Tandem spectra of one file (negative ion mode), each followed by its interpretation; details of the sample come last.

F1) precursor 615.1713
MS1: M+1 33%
above 60% of base peak: 427.1393 [C23H23O8-],469.1524 [C25H25O9-],509.1810 [C28H29O9-]. 25-60%: 425.1450 [C20H25O10-],428.1431,470.1559,471.1291 [C24H23O10-]. 5-25%: 307.0819 [C15H15O7-],325.0925 [C15H17O8-],349.0926 [C17H17O8-],426.1483,429.1457,472.1324,510.1846,513.1396 [C26H25O11-],571.1822 [C29H31O12-]. below 5%: 323.1131 [C16H19O7-],473.1362.
ID: Ion C30H31O14-, likely [M-H]- of C30H32O14; structure open. Confidence 0.93. RT = 3349 s CE 35.

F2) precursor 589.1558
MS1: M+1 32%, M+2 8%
above 60% of base peak: 253.0509 [C15H9O4-]. 5-25%: 254.0544,295.0616 [C17H11O5-],547.1471 [C26H27O13-]. below 5%: 267.0669,296.0648,457.1150,548.1503.
ID: Ion C28H29O14-, likely [M-H]- of C28H30O14; structure open. Confidence 0.98. RT = 3237 s CE 35.

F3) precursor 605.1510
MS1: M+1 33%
above 60% of base peak: 269.0451 [C15H9O5-]. 5-25%: 270.0486,473.1082 [C23H21O11-],563.1400 [C26H27O14-]. below 5%: 545.1295,564.1429.
ID: Ion C28H29O15-, likely [M-H]- of C28H30O15; structure open. Confidence 0.98. RT = 3134 s CE 35.
Ranked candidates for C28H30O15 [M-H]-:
15% 6''-Acetylapiin, CC(=O)OCC1OC(Oc2cc(O)c3c(=O)cc(-c4ccc(O)cc4)oc3c2)C(OC2OCC(O)(CO)C2O)C(O)C1O
85% none of these

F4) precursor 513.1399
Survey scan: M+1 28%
above 60% of base peak: 349.0931 [C17H17O8-]. 25-60%: 350.0967,469.1512 [C25H25O9-]. 5-25%: 163.0401 [C9H7O3-],325.0933 [C15H17O8-],369.1199,470.1545. below 5%: 164.0435,187.0403,351.1135,409.1301,471.1575.
ID: Ion C26H25O11-, likely [M-H]- of C26H26O11; structure open. Confidence 0.97. RT = 3371 s CE 35.

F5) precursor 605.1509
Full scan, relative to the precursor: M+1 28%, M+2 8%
above 60% of base peak: 269.0458 [C15H9O5-]. 25-60%: 563.1414 [C26H27O14-]. 5-25%: 270.0491,473.1094 [C23H21O11-],545.1312 [C26H25O13-]. below 5%: 443.0985 [C22H19O10-],564.1451.
ID: The ion is C28H29O15-. Confidence 1.00. RT = 3240 s CE 35.

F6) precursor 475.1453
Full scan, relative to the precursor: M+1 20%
above 60% of base peak: 299.1138 [C14H19O7-],415.1253 [C18H23O11-]. 25-60%: 215.0563 [C9H11O6-],431.1562 [C19H27O11-],457.1362 [C20H25O12-]. 5-25%: 157.0143 [C6H5O5-],173.0455 [C7H9O5-],175.0249 [C6H7O6-],191.0561 [C7H11O6-],293.0883 [C11H17O9-],339.1089 [C16H19O8-],357.1195 [C16H21O9-],369.1195 [C17H21O9-],395.1355 [C19H23O9-],413.1456 [C19H25O10-],416.1285,439.1257 [C20H23O11-],458.1390.
ID: The ion is C20H27O13-. Likely class: Organooxygen compounds. Confidence 0.99. RT = 1895 s CE 35.

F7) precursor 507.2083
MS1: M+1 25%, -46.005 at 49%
above 60% of base peak: 461.2035 [C21H33O11-]. 5-25%: 128.1019,257.9435,275.1568,345.1592,447.1873 [C20H31O11-],447.2548,457.2451,461.4674,480.4321,489.1972 [C22H33O12-],502.2789. below 5%: 257.9156,345.1124,388.3971,445.1760,461.1481,489.2766.
ID: The ion is C22H35O13-. Confidence 0.95. RT = 2469 s CE 35.

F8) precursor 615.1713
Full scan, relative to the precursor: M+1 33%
above 60% of base peak: 471.1288 [C24H23O10-]. 25-60%: 427.1392 [C23H23O8-],469.1279 [C28H21O7-],472.1323,513.1392 [C26H25O11-]. 5-25%: 307.0818 [C15H15O7-],325.0925 [C15H17O8-],349.0924 [C17H17O8-],425.1448 [C20H25O10-],428.1427,451.1236 [C21H23O11-],469.1595,470.1300,509.1805 [C28H29O9-],510.1837,514.1430,553.1708 [C29H29O11-],554.1744.
ID: Ion C30H31O14-, likely [M-H]- of C30H32O14; structure open. Confidence 0.95. RT = 3385 s CE 35.
Ranked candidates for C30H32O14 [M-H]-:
13% CC(O)(CC(=O)O)CC(=O)OCC1OC(OC(=O)C=Cc2ccc(O)cc2)C(OC(=O)C=Cc2ccc(O)cc2)C(O)C1O (in silico)
87% none of these

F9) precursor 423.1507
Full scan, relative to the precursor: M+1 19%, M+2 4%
above 60% of base peak: 363.1299 [C15H23O10-]. 25-60%: 175.0247 [C6H7O6-],305.1241 [C13H21O8-],405.1405 [C17H25O11-]. 5-25%: 157.0143 [C6H5O5-],173.0454 [C7H9O5-],179.0562 [C6H11O6-],191.0560 [C7H11O6-],193.0355 [C6H9O7-],215.0562 [C9H11O6-],361.1496 [C16H25O9-],364.1328,387.1296 [C17H23O10-],406.1441. below 5%: 287.1138,291.1455,335.0628,347.1353.
ID: The ion is C17H27O12-. Confidence 0.97. RT = 2014 s CE 35.

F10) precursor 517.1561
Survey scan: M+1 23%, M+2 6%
above 60% of base peak: 399.0937,473.1309,499.1461 [C28H16FN8O-]. 25-60%: 400.0971,417.1044,474.1342,500.1497. 5-25%: 418.1076. below 5%: 459.1152.
ID: C28H18FN8O2- fits the precursor and fragments; [M-H]- of C28H19FN8O2. Structure not assigned. RT = 2548 s CE 35.

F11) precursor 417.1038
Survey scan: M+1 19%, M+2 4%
above 60% of base peak: 241.0714 [C11H13O6-],285.0612 [C12H13O8-]. 25-60%: 152.0112 [C7H4O4-•],417.1033 [C17H21O12- precursor]. 5-25%: 151.0398 [C8H7O3-],163.0398 [C9H7O3-],177.0190 [C9H5O4-],179.0347 [C9H7O4-],242.0748,267.0506 [C12H11O7-],286.0648,399.0931 [C17H19O11-]. below 5%: 153.0191 [C7H5O4-],175.0397,207.0295 [C10H7O5-],219.0296 [C11H7O5-],223.0607,373.1135 [C16H21O10-].
ID: Ion C17H21O12-, likely [M-H]- of C17H22O12; structure open. Likely class: Organooxygen compounds. Confidence 1.00. RT = 2152 s CE 35.

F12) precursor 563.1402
above 60% of base peak: 269.0452 [C15H9O5-]. 5-25%: 270.0487,431.0979 [C21H19O10-]. below 5%: 432.1011.
ID: Ion C26H27O14-, likely [M-H]- of C26H28O14; structure open. Confidence 0.89. RT = 2781 s CE 35.
Ranked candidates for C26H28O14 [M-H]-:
11% lucidin 3-O-beta-primveroside, O=C1c2ccccc2C(=O)c2c1cc(OC1OC(COC3OCC(O)C(O)C3O)C(O)C(O)C1O)c(CO)c2O
10% Apiin, O=c1cc(-c2ccc(O)cc2)oc2cc(OC3OC(CO)C(O)C(O)C3OC3OCC(O)(CO)C3O)cc(O)c12
5% O=c1c(-c2ccc(O)cc2)coc2cc(OC3OC(COC4OCC(O)C(O)C4O)C(O)C(O)C3O)cc(O)c12
4% O=c1cc(-c2ccc(O)cc2)oc2cc(OC3OC(CO)C(OC4OCC(O)(CO)C4O)C(O)C3O)cc(O)c12
70% none of these

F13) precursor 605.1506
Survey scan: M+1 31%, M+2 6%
above 60% of base peak: 269.0452 [C15H9O5-]. 25-60%: 563.1404 [C26H27O14-]. 5-25%: 270.0486,473.1085 [C23H21O11-],545.1298 [C26H25O13-],564.1434. below 5%: 311.0555,443.0980,474.1109,546.1339.
ID: The ion is C28H29O15-. Confidence 1.00. RT = 3000 s CE 35.

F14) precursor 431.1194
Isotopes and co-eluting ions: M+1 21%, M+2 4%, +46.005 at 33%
above 60% of base peak: 137.0242 [C7H5O3-],299.0767 [C13H15O8-]. 5-25%: 138.0276,179.0347 [C9H7O4-],191.0557 [C7H11O6-],281.0663 [C13H13O7-],293.0874 [C11H17O9-],300.0803,311.0769 [C14H15O8-],312.0802. below 5%: 269.0661,301.0815,387.1289 [C17H23O10-].
ID: Ion C18H23O12-, likely [M-H]- of C18H24O12; structure open. Confidence 0.98. RT = 1860 s CE 35.

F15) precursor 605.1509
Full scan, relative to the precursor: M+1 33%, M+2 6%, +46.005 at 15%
above 60% of base peak: 269.0458 [C15H9O5-]. 25-60%: 563.1415 [C26H27O14-]. 5-25%: 473.1098 [C23H21O11-],545.1312 [C26H25O13-].
ID: The ion is C28H29O15-. Confidence 1.00. RT = 3291 s CE 35.

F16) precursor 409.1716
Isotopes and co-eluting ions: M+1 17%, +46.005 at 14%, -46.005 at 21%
above 60% of base peak: 363.1662 [C16H27O9-]. 5-25%: 179.0562 [C6H11O6-]. below 5%: 277.1292.
ID: The ion is C17H29O11-. Confidence 0.93. RT = 1875 s CE 35.

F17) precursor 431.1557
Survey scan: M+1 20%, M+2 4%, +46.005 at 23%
above 60% of base peak: 299.1130 [C14H19O7-]. 25-60%: 149.0453 [C5H9O5-]. 5-25%: 179.0558 [C6H11O6-],191.0558 [C7H11O6-],251.0769 [C9H15O8-],300.1164. below 5%: 143.0346,150.0485,221.0666,293.0873 [C11H17O9-].
ID: Ion C19H27O11-, likely [M-H]- of C19H28O11; structure open. Confidence 0.99. RT = 2052 s CE 35.

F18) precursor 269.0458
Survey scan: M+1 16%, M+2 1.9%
above 60% of base peak: 269.0455 [C15H9O5- precursor]. below 5%: 181.0660 [C13H9O-],183.0453 [C12H7O2-],196.0530 [C13H8O2-•],197.0607 [C13H9O2-],201.0557,224.0480 [C14H8O3-•],225.0557 [C14H9O3-],227.0347 [C13H7O4-].
ID: Ion C15H9O5-, likely [M-H]- of C15H10O5; structure open. Confidence 0.97. RT = 3039 s CE 35.
Ranked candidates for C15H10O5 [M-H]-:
5% 3-(2,4-dihydroxyphenyl)-7-hydroxychromen-2-one, O=c1oc2cc(O)ccc2cc1-c1ccc(O)cc1O (in silico)
5% Pelargonidin, [O-]c1cc2c(O)cc(O)cc2[o+]c1-c1ccc(O)cc1
4% 6,8-dihydroxy-3-(4-hydroxyphenyl)isochromen-1-one, O=c1oc(-c2ccc(O)cc2)cc2cc(O)cc(O)c12
86% none of these

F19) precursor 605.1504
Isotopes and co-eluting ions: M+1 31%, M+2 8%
above 60% of base peak: 269.0452 [C15H9O5-],605.1506 [C28H29O15- precursor]. 5-25%: 270.0486,563.1409 [C26H27O14-]. below 5%: 473.1087 [C23H21O11-],545.1295,564.1441.
ID: Ion C28H29O15-, likely [M-H]- of C28H30O15; structure open. Confidence 0.98. RT = 2931 s CE 35.
Ranked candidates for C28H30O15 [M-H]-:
15% 6''-Acetylapiin, CC(=O)OCC1OC(Oc2cc(O)c3c(=O)cc(-c4ccc(O)cc4)oc3c2)C(OC2OCC(O)(CO)C2O)C(O)C1O
85% none of these

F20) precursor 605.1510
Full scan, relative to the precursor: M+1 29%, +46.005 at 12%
above 60% of base peak: 269.0455 [C15H9O5-]. 25-60%: 563.1407 [C26H27O14-]. 5-25%: 270.0489,473.1087 [C23H21O11-],545.1304 [C26H25O13-],564.1437. below 5%: 443.0977,474.1121,546.1345.
ID: Ion C28H29O15-, likely [M-H]- of C28H30O15; structure open. Confidence 0.97. RT = 3074 s CE 35.
Ranked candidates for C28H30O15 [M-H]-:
15% 6''-Acetylapiin, CC(=O)OCC1OC(Oc2cc(O)c3c(=O)cc(-c4ccc(O)cc4)oc3c2)C(OC2OCC(O)(CO)C2O)C(O)C1O
85% none of these

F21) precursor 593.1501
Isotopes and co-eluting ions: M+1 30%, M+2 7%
above 60% of base peak: 353.0666 [C19H13O7-],473.1087 [C23H21O11-]. 25-60%: 383.0770 [C20H15O8-],474.1121,503.1192 [C24H23O12-]. 5-25%: 354.0700,384.0807,413.0878 [C21H17O9-],504.1228,575.1407 [C27H27O14-]. below 5%: 395.0772 [C21H15O8-],455.0980 [C23H19O10-],475.1145,485.1090 [C24H21O11-],515.1199 [C25H23O12-],533.1298,545.1301,593.1515 [C27H29O15- precursor].
ID: [M-H]- of C27H30O15. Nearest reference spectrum Vicenin 2, O=c1cc(-c2ccc(O)cc2)oc2c(C3OC(CO)C(O)C(O)C3O)c(O)c(C3OC(CO)C(O)C(O)C3O)c(O)c12; the fit is partial, so an isomer is as likely. Class: Phenylpropanoids and polyketides > Flavonoids. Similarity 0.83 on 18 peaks. RT = 2260 s CE 35.

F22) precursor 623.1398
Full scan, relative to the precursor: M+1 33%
above 60% of base peak: 299.0556 [C16H11O6-],323.0768 [C15H15O8-]. 25-60%: 285.0402 [C15H9O6-]. 5-25%: 255.0298,284.0323 [C15H8O6-•],286.0435,300.0591,324.0801,447.0927 [C21H19O11-],461.1084 [C22H21O11-]. below 5%: 179.0346,221.0453,257.0456,271.0609,325.0821,337.0918,448.0956.
ID: The ion is C31H27O14-. Likely class: Flavonoids. Confidence 0.99. RT = 3300 s CE 35.

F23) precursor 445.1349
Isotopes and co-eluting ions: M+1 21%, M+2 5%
above 60% of base peak: 269.1026 [C13H17O6-],385.1132 [C17H21O10-]. 25-60%: 175.0245 [C6H7O6-],383.1339 [C18H23O9-],386.1169,427.1239 [C19H23O11-]. 5-25%: 157.0140 [C6H5O5-],161.0452 [C6H9O5-],270.1058,309.0974 [C15H17O7-],327.1078 [C15H19O8-],384.1371,409.1134 [C19H21O10-],428.1267. below 5%: 159.0293 [C6H7O5-],176.0278,339.1084 [C16H19O8-],365.1241.
ID: The ion is C19H25O12-. Likely class: Organooxygen compounds. Confidence 1.00. RT = 2103 s CE 35.

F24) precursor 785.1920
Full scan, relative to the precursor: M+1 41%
above 60% of base peak: 624.1476 [C31H28O14-•]. 25-60%: 442.0545 [C21H14O11-•],480.4918. 5-25%: 214.0565,234.7500,270.8955,276.2870,356.2294,381.0815 [C17H17O10-],425.0573 [C14H17O15-],499.3161,499.5320,502.8690,540.4835,554.4149,623.1408 [C31H27O14-],704.1547,722.9250.
ID: The ion is C37H37O19-. Confidence 0.94. RT = 2712 s CE 35.

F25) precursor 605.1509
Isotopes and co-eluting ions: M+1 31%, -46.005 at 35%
above 60% of base peak: 269.0456 [C15H9O5-]. 5-25%: 270.0491,473.1093 [C23H21O11-],545.1300 [C26H25O13-],563.1407 [C26H27O14-]. below 5%: 443.0983,564.1437.
ID: The ion is C28H29O15-. Confidence 1.00. RT = 3186 s CE 35.

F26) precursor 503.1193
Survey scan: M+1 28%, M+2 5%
above 60% of base peak: 488.0966 [C23H20O12-•]. 25-60%: 299.0564 [C16H11O6-],503.1205 [C24H23O12- precursor]. 5-25%: 284.0331,298.0488 [C16H10O6-•],443.0992 [C22H19O10-],489.1005. below 5%: 283.0254,297.0410,300.0600,313.0359 [C16H9O7-],341.0669,428.0763.
ID: The ion is C24H23O12-. Confidence 1.00. RT = 3118 s CE 35.

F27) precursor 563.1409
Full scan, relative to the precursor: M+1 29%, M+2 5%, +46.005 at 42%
above 60% of base peak: 269.0453 [C15H9O5-]. 5-25%: 270.0487,431.0976 [C21H19O10-]. below 5%: 311.0555 [C17H11O6-],432.1006,443.0976 [C22H19O10-].
ID: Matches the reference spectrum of Apiin. Formula C26H28O14, ion [M-H]-, structure O=c1cc(-c2ccc(O)cc2)oc2cc(OC3OC(CO)C(O)C(O)C3OC3OCC(O)(CO)C3O)cc(O)c12. The spectrum does not separate it from Ambocin (O=c1c(-c2ccc(O)cc2)coc2cc(OC3OC(COC4OCC(O)(CO)C4O)C(O)C(O)C3O)cc(O)c12). Belongs to Flavonoids. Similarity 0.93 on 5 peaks. RT = 2871 s CE 35.

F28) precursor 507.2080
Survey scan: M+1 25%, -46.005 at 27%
above 60% of base peak: 447.1881 [C20H31O11-],489.1969 [C22H33O12-]. 25-60%: 175.0246 [C6H7O6-],335.0616 [C12H15O11-],461.2024 [C21H33O11-],480.4654. 5-25%: 212.1720,212.1807,315.7359,331.1748 [C16H27O7-],334.8709,334.9708,345.1554 [C16H25O8-],381.0596,389.1819 [C18H29O9-],460.9993,464.9710,471.1854 [C22H31O11-].
ID: Ion formula probably C22H35O13-. Confidence 0.86. RT = 2401 s CE 35.

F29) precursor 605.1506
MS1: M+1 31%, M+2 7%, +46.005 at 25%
above 60% of base peak: 269.0454 [C15H9O5-]. 5-25%: 270.0489,473.1089 [C23H21O11-],563.1412 [C26H27O14-]. below 5%: 311.0560,443.0984,474.1121,545.1309,564.1442.
ID: Ion C28H29O15-, likely [M-H]- of C28H30O15; structure open. Confidence 0.97. RT = 3143 s CE 35.
Ranked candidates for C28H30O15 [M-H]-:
15% 6''-Acetylapiin, CC(=O)OCC1OC(Oc2cc(O)c3c(=O)cc(-c4ccc(O)cc4)oc3c2)C(OC2OCC(O)(CO)C2O)C(O)C1O
85% none of these

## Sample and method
Listed for the study as a whole: Petroselinum crispum, blank sample
Acquired on: LTQ-FT (Thermo Fisher Scientific)
Sample: treatment: greenhouse grown; organism: Petroselinum crispum; cultivar: Paramount; tissue: shoot
Title: LC-MS analysis of parsley
